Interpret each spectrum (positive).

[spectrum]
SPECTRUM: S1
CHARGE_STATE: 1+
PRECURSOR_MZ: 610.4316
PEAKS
    151.0756   22.57% <C9H11O2+>
    175.0789   3.96%
    417.3734   61.28% <C28H49O2+ (C6H11NO6 lost)>
    441.3646   6.93%
    482.3858   9.40% <C28H52NO5+ (C6H8O3 lost)>
    557.3913   16.69% <C30H55NO8+•>
    575.4631   7.98%
    593.4473   2.70%
    593.4694   3.24%
    610.4355   100.00% <C34H60NO8+ (precursor)>
ID: Ion formula C34H60NO8+; adduct and structure open. Likely class: Prenol lipids. Confidence 1.00. Retention time: 184 s.

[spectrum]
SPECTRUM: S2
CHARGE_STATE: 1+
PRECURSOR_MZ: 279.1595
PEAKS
    121.0287   4.63% <C7H5O2+ (C9H18O2 lost)>
    149.0232   100.00% <C8H5O3+ (C8H18O lost)>
    205.0858   14.04% <C12H13O3+ (C4H10O lost)>
    279.1589   11.22% <C16H23O4+ (precursor)>
ID: Ion C16H23O4+, likely [M+H]+ of C16H22O4; structure open. Likely class: Benzene and substituted derivatives. Confidence 0.90. Retention time: 175 s.
Chance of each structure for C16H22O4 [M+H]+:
Dibutyl phthalate, CCCCOC(=O)c1ccccc1C(=O)OCCCC: 0.38
Diisobutyl phthalate, CC(C)COC(=O)c1ccccc1C(=O)OCC(C)C: 0.07
Octyl hydrogen phthalate, CCCCCCCCOC(=O)c1ccccc1C(=O)O: 0.06
Butyl isobutyl phthalate, CCCCOC(=O)c1ccccc1C(=O)OCC(C)C: 0.04
other: 0.45

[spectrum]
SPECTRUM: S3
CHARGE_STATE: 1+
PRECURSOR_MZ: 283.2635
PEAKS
    55.0567   4.06%
    135.1183   19.08%
    179.0725   7.32%
    209.0715   7.91%
    265.2512   93.60% <C18H33O+ (H2O lost)>
    283.2614   100.00% <C18H35O2+ (precursor)>
ID: Ion formula C18H35O2+; adduct and structure open. Possibly formed in the source. Confidence 1.00. Retention time: 185 s.

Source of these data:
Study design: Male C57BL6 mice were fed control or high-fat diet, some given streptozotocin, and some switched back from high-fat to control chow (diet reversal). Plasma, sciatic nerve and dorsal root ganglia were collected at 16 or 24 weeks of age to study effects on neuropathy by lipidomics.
Sample: run type: pooled QC
Title: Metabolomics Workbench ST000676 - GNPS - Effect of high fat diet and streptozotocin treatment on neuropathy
